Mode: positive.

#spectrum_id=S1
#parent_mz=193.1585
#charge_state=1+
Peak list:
193.159|100 = precursor, 175.148|83 = C13H19+ (H2O lost), 95.086|47 = C7H11+ (C6H10O lost),
135.044|42, 133.101|38 = C10H13+ (C3H8O lost), 109.101|30 = C8H13+ (C5H8O lost),
147.117|26 = C11H15+ (C2H6O lost), 119.086|25 = C9H11+ (C4H10O lost), 105.070|21 = C8H9+ (C5H12O lost),
81.070|20 = C6H9+, 107.086|17 = C8H11+ (C5H10O lost), 149.132|16 = C11H17+ (C2H4O lost),
93.070|15 = C7H9+, 121.101|13 = C9H13+ (C4H8O lost)
-> Ion formula C13H21O+; adduct and structure open. (p = 1.00). tR 323 s.

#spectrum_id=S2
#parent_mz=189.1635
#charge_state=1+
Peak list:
189.164|100 = precursor, 133.101|24 = C10H13+ (C4H8 lost), 95.086|23 = C7H11+ (C7H10 lost),
107.086|19 = C8H11+ (C6H10 lost), 81.070|14 = C6H9+, 147.117|13 = C11H15+ (C3H6 lost),
119.086|12 = C9H11+ (C5H10 lost), 93.070|10 = C7H9+ (C7H12 lost), 105.070|9 = C8H9+ (C6H12 lost),
121.101|8 = C9H13+ (C5H8 lost), 161.132|7 = C12H17+ (C2H4 lost), 109.101|6 = C8H13+ (C6H8 lost),
91.054|6 = C7H7+ (C7H14 lost), 79.055|3 = C6H7+
-> Ion formula C14H21+; adduct and structure open. (p = 1.00). tR 308 s.

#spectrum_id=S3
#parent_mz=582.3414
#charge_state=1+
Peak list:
146.060|100 = C9H8NO+, 192.065|78 = C10H10NO3+, 174.055|49 = C10H8NO2+,
379.664|5, 380.054|5, 193.069|5,
528.617|4, 438.008|4, 209.192|4,
86.059|4
-> Likely formula C34H47NO7 ([M+H]+, ion C34H48NO7+). Likely class: Steroids and steroid derivatives. (p = 0.94). tR 329 s.
Ranked candidates for C34H47NO7 [M+H]+: CC(CCC(=O)O)C1CCC2C3C(O)CC4CC(OC(=O)CC5C(=O)Nc6ccccc65)CCC4(C)C3CC(O)C12C (in silico), p=0.17; other, p=0.83

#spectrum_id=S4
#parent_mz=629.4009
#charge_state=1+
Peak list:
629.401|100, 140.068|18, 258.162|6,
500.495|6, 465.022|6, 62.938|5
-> No annotation. tR 314 s.

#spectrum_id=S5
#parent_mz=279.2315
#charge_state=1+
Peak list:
279.232|100 = precursor, 81.070|93 = C6H9+, 95.086|87 = C7H11+,
67.055|76 = C5H7+, 109.101|35 = C8H13+, 85.102|34 = C6H13+,
113.096|30 = C7H13O+, 71.086|28 = C5H11+, 99.081|26 = C6H11O+,
93.070|22 = C7H9+, 147.117|21 = C11H15+, 261.222|19 = C18H29O+ (H2O lost),
69.070|19 = C5H9+, 133.101|18 = C10H13+
-> Ion formula C18H31O2+; adduct and structure open. (p = 1.00). tR 332 s.

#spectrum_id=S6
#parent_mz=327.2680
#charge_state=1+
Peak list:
327.268|100 = precursor, 215.179|99 = C16H23+, 309.257|36,
201.164|24 = C15H21+, 107.086|18 = C8H11+, 147.117|18 = C11H15+,
161.133|17 = C12H17+, 149.133|15 = C11H17+, 255.210|12 = C19H27+ (C4H8O lost),
119.086|12 = C9H11+, 145.101|11 = C11H13+, 199.148|11 = C15H19+,
95.086|10 = C7H11+, 93.070|10 = C7H9+
-> Ion formula C23H35O+; adduct and structure open. (p = 1.00). tR 309 s.
Ranked candidates for C23H34O [M+H]+: C=C1C=CCC23CCC4C(CCC5CC(O)CCC54C)C2CCC13, p=0.07; C#CC(C)C1CCC2C3CC=C4CC(O)CCC4(C)C3CCC12C, p=0.06; CC1CC(O)CC2CCC3=C4CCC5CCCCC5C4=CCC3C12, p=0.03; other, p=0.84

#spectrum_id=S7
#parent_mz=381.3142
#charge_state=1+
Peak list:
169.101|100 = C13H13+, 251.179|93 = C19H23+, 381.314|79 = precursor,
145.101|38 = C11H13+, 225.163|30, 299.236|24,
143.086|24 = C11H11+, 183.117|23 = C14H15+, 363.304|19 = C27H39+ (H2O lost),
281.226|18, 195.117|14 = C15H15+, 197.133|13 = C15H17+,
157.101|13 = C12H13+, 223.149|12 = C17H19+
-> Ion formula C27H41O+; adduct and structure open. (p = 0.99). tR 339 s.

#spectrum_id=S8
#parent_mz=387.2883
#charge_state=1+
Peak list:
369.279|100 = C25H37O2+ (H2O lost), 159.117|50 = C12H15+, 161.132|43 = C12H17+,
147.117|41 = C11H15+, 115.076|32 = C6H11O2+, 369.348|31,
387.290|31 = precursor, 352.321|29, 173.133|29 = C13H17+,
133.101|24 = C10H13+, 337.253|24 = C24H33O+ (CH6O2 lost), 95.086|24 = C7H11+,
81.070|22 = C6H9+, 145.101|20 = C11H13+
-> Ion formula C25H39O3+; adduct and structure open. (p = 1.00). tR 316 s.

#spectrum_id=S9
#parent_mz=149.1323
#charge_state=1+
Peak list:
149.132|100 = precursor, 93.070|63 = C7H9+ (C4H8 lost), 107.086|50 = C8H11+ (C3H6 lost),
81.070|34 = C6H9+ (C5H8 lost), 121.101|33 = C9H13+ (C2H4 lost), 79.055|14 = C6H7+ (C5H10 lost),
69.071|9 = C5H9+ (C6H8 lost), 67.055|9 = C5H7+ (C6H10 lost), 121.029|7,
95.086|5 = C7H11+ (C4H6 lost), 91.055|5 = C7H7+ (C4H10 lost), 105.070|4 = C8H9+ (C3H8 lost),
67.935|3, 95.049|3
-> Ion formula C11H17+; adduct and structure open. (p = 1.00). tR 322 s.

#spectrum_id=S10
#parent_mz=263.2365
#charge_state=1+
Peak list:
263.237|100 = precursor, 95.086|62 = C7H11+, 81.070|55 = C6H9+,
245.226|43 = C18H29+ (H2O lost), 109.101|42 = C8H13+, 67.055|29 = C5H7+,
121.101|25 = C9H13+, 149.132|20 = C11H17+, 135.117|18 = C10H15+,
123.117|18 = C9H15+, 133.101|17 = C10H13+, 107.086|14 = C8H11+,
147.117|14 = C11H15+, 93.070|13 = C7H9+
-> Ion formula C18H31O+; adduct and structure open. Likely class: Fatty Acyls. (p = 1.00). tR 310 s.

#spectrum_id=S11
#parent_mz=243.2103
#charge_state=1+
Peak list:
243.211|100 = precursor, 173.132|27 = C13H17+ (C5H10 lost), 131.086|24 = C10H11+,
145.101|16 = C11H13+ (C7H14 lost), 187.148|11 = C14H19+ (C4H8 lost), 161.133|10 = C12H17+ (C6H10 lost),
159.117|9 = C12H15+ (C6H12 lost), 121.101|7 = C9H13+, 147.117|6 = C11H15+ (C7H12 lost),
133.101|6 = C10H13+, 105.070|6 = C8H9+, 107.086|6 = C8H11+,
91.055|5 = C7H7+, 117.070|5 = C9H9+
-> Ion formula C18H27+; adduct and structure open. (p = 1.00). tR 338 s.
Ranked candidates for C18H28O [M+H-H2O]+: CCC=CCC=CCC=CC=CC(O)CC=CCC (in silico), p=0.04; CCC=CCC=CC=CC(O)CC=CCC=CCC (in silico), p=0.03; CCC=CCC=CCC=CCC=CC=CC(O)CC (in silico), p=0.03; other, p=0.90

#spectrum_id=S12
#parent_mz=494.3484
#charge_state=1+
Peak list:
85.029|100 = C4H5O2+, 494.346|57 = precursor, 123.044|55 = C7H7O2+,
333.242|28 = C21H33O3+, 120.048|23, 60.082|21 = C3H10N+,
78.038|12, 103.022|9, 435.271|7,
163.075|7, 144.102|6 = C7H14NO2+, 424.353|6,
86.105|6, 69.010|6
-> Level 3: CAR 21:4;O2 | C28H47NO6 | [M+H]+. tR 312 s.

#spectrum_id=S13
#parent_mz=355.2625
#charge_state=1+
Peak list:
355.263|100 = precursor, 309.257|33 = C23H33+ (CH2O2 lost), 159.117|26 = C12H15+,
337.252|22 = C24H33O+ (H2O lost), 145.101|21 = C11H13+, 147.117|18 = C11H15+,
199.148|16 = C15H19+, 161.132|16 = C12H17+, 213.164|14 = C16H21+,
109.101|13 = C8H13+, 95.086|13 = C7H11+, 215.179|13 = C16H23+,
81.070|12 = C6H9+, 107.086|12 = C8H11+
-> Ion formula C24H35O2+; adduct and structure open. (p = 1.00). tR 313 s.

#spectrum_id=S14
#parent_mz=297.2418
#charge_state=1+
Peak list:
279.232|100 = C18H31O2+ (H2O lost), 95.086|71 = C7H11+, 81.070|63 = C6H9+,
261.221|46 = C18H29O+ (2 H2O lost), 109.101|41 = C8H13+, 121.101|34 = C9H13+,
67.055|33 = C5H7+, 123.117|28 = C9H15+, 93.070|24 = C7H9+,
69.071|21 = C5H9+, 107.086|18 = C8H11+, 297.242|16 = precursor,
135.117|15 = C10H15+, 97.101|13 = C7H13+
-> Ion formula C18H33O3+; adduct and structure open. (p = 1.00). tR 318 s.

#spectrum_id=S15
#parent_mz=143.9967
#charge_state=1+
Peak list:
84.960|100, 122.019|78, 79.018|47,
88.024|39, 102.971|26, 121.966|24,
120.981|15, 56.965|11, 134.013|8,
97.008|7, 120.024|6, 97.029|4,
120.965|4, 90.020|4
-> No confident match or formula. tR 334 s.

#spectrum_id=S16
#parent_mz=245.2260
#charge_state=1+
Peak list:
245.226|100 = precursor, 133.101|28 = C10H13+, 161.132|21 = C12H17+ (C6H12 lost),
175.148|19 = C13H19+ (C5H10 lost), 147.117|19 = C11H15+ (C7H14 lost), 95.086|19 = C7H11+,
121.101|18 = C9H13+, 81.070|17 = C6H9+, 119.086|17 = C9H11+,
149.132|15 = C11H17+ (C7H12 lost), 135.117|14 = C10H15+, 105.070|13 = C8H9+,
163.148|12 = C12H19+ (C6H10 lost), 93.070|12 = C7H9+
-> Ion formula C18H29+; adduct and structure open. (p = 1.00). tR 311 s.

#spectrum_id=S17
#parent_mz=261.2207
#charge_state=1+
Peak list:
261.221|100 = precursor, 121.101|28 = C9H13+, 95.086|20 = C7H11+,
93.070|20 = C7H9+, 135.117|19 = C10H15+, 81.070|18 = C6H9+,
107.086|16 = C8H11+, 243.211|16 = C18H27+ (H2O lost), 147.117|13 = C11H15+,
161.132|11 = C12H17+, 109.101|11 = C8H13+, 133.101|11 = C10H13+,
119.086|9 = C9H11+, 79.055|9 = C6H7+
-> Ion formula C18H29O+; adduct and structure open. (p = 1.00). tR 320 s.

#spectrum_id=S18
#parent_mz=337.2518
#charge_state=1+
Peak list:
337.253|100 = precursor, 319.242|34 = C24H31+ (H2O lost), 255.174|17 = C18H23O+ (C6H10 lost),
159.117|13 = C12H15+, 309.257|12, 209.132|11 = C16H17+,
145.101|11 = C11H13+, 225.163|10 = C17H21+, 107.086|10 = C8H11+,
213.164|10 = C16H21+, 237.164|10 = C18H21+, 95.086|9 = C7H11+,
199.148|8 = C15H19+, 171.117|8 = C13H15+
-> Ion formula C24H33O+; adduct and structure open. (p = 0.96) Co-elutes with S13, which gives this ion as a fragment: possibly formed in the source. tR 313 s.

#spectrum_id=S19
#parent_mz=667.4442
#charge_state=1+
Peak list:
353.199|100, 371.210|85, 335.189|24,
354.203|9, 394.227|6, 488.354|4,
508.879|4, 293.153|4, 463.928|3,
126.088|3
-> Not annotated. tR 339 s.

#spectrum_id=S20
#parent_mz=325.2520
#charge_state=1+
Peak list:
325.252|100 = precursor, 147.117|77 = C11H15+, 145.101|30 = C11H13+,
307.242|28 = C23H31+ (H2O lost), 215.180|10 = C16H23+, 199.148|10 = C15H19+,
159.117|9 = C12H15+, 161.132|9 = C12H17+, 105.070|9 = C8H9+,
213.164|8 = C16H21+, 95.086|8 = C7H11+, 107.086|7 = C8H11+,
165.128|6 = C11H17O+, 255.211|6 = C19H27+ (C4H6O lost)
-> Ion formula C23H33O+; adduct and structure open. (p = 0.99). tR 331 s.

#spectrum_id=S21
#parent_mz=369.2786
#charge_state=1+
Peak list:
369.278|100 = precursor, 159.117|25 = C12H15+, 147.117|18 = C11H15+,
161.133|17 = C12H17+, 133.101|16 = C10H13+, 81.070|16 = C6H9+,
115.075|16 = C6H11O2+, 337.252|14 = C24H33O+ (CH4O lost), 213.164|13 = C16H21+,
145.101|13 = C11H13+, 173.132|13 = C13H17+, 95.086|12 = C7H11+,
107.086|11 = C8H11+, 121.101|11 = C9H13+
-> Ion formula C25H37O2+; adduct and structure open. (p = 1.00). tR 318 s.

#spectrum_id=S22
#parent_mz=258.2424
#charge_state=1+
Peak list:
258.243|100 = precursor, 228.232|49 = C14H30NO+ (CH2O lost), 240.232|37 = C15H30NO+ (H2O lost),
60.045|15 = C2H6NO+, 212.237|11 = C14H30N+ (CH2O2 lost), 140.068|10,
95.086|9 = C7H11+, 57.071|8 = C4H9+, 81.070|6 = C6H9+,
69.070|6 = C5H9+, 56.050|5 = C3H6N+, 71.086|5 = C5H11+,
83.086|5 = C6H11+, 141.072|5
-> Ion formula C15H32NO2+; adduct and structure open. (p = 1.00). tR 311 s.

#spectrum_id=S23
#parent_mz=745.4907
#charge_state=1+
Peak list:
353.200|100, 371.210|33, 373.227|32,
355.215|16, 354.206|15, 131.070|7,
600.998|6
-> No confident match or formula. tR 321 s.

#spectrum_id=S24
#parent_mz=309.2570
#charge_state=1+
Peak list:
309.257|100 = precursor, 145.101|15 = C11H13+, 199.148|13 = C15H19+,
161.133|10 = C12H17+, 213.164|10 = C16H21+ (C7H12 lost), 107.086|9 = C8H11+,
147.117|9 = C11H15+, 149.132|8 = C11H17+, 95.086|8 = C7H11+,
109.102|8 = C8H13+, 201.163|7 = C15H21+, 159.117|7 = C12H15+,
81.070|6 = C6H9+, 227.180|6 = C17H23+ (C6H10 lost)
-> Ion formula C23H33+; adduct and structure open. This ion alone may not settle the call. (p = 0.96). tR 314 s.

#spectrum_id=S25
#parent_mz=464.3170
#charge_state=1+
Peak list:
75.027|100 = C3H7S+, 92.053|36 = C3H10NS+, 446.307|15,
464.316|9 = precursor, 398.308|6 = C23H44NO2S+ (C4H2O lost), 416.315|6 = C26H42NO3+ (CH4S lost),
95.086|4 = C7H11+, 147.117|4 = C11H15+, 199.148|4,
337.252|3, 429.229|3
-> Likely formula C27H45NO3S ([M+H]+, ion C27H46NO3S+). (p = 0.94). tR 327 s.
Ranked candidates for C27H45NO3S [M+H]+: CSCCNC(=O)CCC(C)C1CCC2C3C(=O)CC4CC(O)CCC4(C)C3CCC12C (in silico), p=0.15; other, p=0.85

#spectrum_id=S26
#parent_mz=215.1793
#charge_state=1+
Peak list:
215.179|100 = precursor, 159.117|16 = C12H15+ (C4H8 lost), 133.101|13 = C10H13+ (C6H10 lost),
145.101|12 = C11H13+ (C5H10 lost), 95.086|10 = C7H11+, 121.101|10 = C9H13+ (C7H10 lost),
119.086|10 = C9H11+ (C7H12 lost), 105.070|9 = C8H9+, 107.086|7 = C8H11+,
173.132|7 = C13H17+ (C3H6 lost), 93.070|5 = C7H9+, 81.070|5 = C6H9+,
109.101|4 = C8H13+, 147.117|4 = C11H15+ (C5H8 lost)
-> Ion formula C16H23+; adduct and structure open. (p = 1.00). tR 343 s.

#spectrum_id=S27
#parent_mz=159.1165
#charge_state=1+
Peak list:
159.117|100 = precursor, 131.086|17 = C10H11+ (C2H4 lost), 117.070|10 = C9H9+ (C3H6 lost),
144.093|9 = C11H12+•, 117.960|6, 105.070|5 = C8H9+ (C4H6 lost),
128.951|3, 135.970|3, 67.055|3 = C5H7+ (C7H8 lost),
102.092|3, 131.974|3, 55.935|2,
91.055|2 = C7H7+ (C5H8 lost), 119.086|2 = C9H11+ (C3H4 lost)
-> Ion formula C12H15+; adduct and structure open. May be an in-source fragment. (p = 1.00). tR 316 s.

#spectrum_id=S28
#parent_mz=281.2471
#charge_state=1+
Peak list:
83.086|100 = C6H11+, 69.071|98 = C5H9+, 97.102|86 = C7H13+,
81.070|86 = C6H9+, 95.086|78 = C7H11+, 109.101|53 = C8H13+,
121.101|50 = C9H13+, 281.247|49 = precursor, 135.117|45 = C10H15+,
67.055|40 = C5H7+, 263.236|39, 245.226|39 = C18H29+ (2 H2O lost),
149.132|38 = C11H17+, 55.055|36 = C4H7+
-> Ion formula C18H33O2+; adduct and structure open. (p = 1.00). tR 310 s.

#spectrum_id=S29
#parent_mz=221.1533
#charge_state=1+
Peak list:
221.153|100 = precursor, 95.086|64 = C7H11+, 81.070|49 = C6H9+,
161.132|42 = C12H17+ (C2H4O2 lost), 109.101|36 = C8H13+, 203.143|24 = C14H19O+ (H2O lost),
67.055|21 = C5H7+, 175.148|20 = C13H19+ (CH2O2 lost), 107.086|18 = C8H11+,
133.101|18 = C10H13+ (C4H8O2 lost), 121.101|17 = C9H13+, 123.117|17 = C9H15+ (C5H6O2 lost),
203.179|16, 119.086|14 = C9H11+
-> Ion formula C14H21O2+; adduct and structure open. (p = 1.00). tR 323 s.
Ranked candidates: 1-oxacyclopentadeca-7,10,13-trien-2-one, O=C1CCCCC=CCC=CCC=CCO1 as [M+H]+, p=0.06; 1a,1b-dihomo-jasmonic acid, CCC=CCC1C(=O)CCC1CCCC(=O)O as [M+H-H2O]+, p=0.06; C=C1CCC=C(C)CCC2CC(=O)OCC12 as [M+H]+, p=0.03; other, p=0.85

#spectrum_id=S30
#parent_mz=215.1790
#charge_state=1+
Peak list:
215.179|100 = precursor, 159.117|14 = C12H15+ (C4H8 lost), 119.086|11 = C9H11+ (C7H12 lost),
133.101|10 = C10H13+ (C6H10 lost), 145.101|9 = C11H13+ (C5H10 lost), 121.101|9 = C9H13+ (C7H10 lost),
173.132|9 = C13H17+ (C3H6 lost), 105.070|9 = C8H9+, 81.070|7 = C6H9+,
107.086|7 = C8H11+, 95.086|7 = C7H11+, 131.086|5 = C10H11+ (C6H12 lost),
93.070|5 = C7H9+, 135.117|4 = C10H15+ (C6H8 lost)
-> Ion formula C16H23+; adduct and structure open. (p = 1.00). tR 308 s.

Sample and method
Species: Rattus norvegicus
MS platform: Q Exactive
Preparation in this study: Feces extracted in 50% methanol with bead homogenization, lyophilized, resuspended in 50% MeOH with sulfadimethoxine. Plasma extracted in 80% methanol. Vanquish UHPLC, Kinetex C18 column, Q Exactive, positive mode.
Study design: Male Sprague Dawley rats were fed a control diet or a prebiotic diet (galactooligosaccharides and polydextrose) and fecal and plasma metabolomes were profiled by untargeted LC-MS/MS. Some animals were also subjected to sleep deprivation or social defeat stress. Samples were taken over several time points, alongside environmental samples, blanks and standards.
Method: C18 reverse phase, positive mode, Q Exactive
Material: feces
Extract: methanol-water methanol-water (1:1)
Time: time point 1
Strain: Sprague Dawley
Latitude and longitude as deposited: 42.06 N, 87.67 W
Treatment: prebiotic diet (GOS and polydextrose)
Study: ONR Primary - Stool and Plasma
Accession: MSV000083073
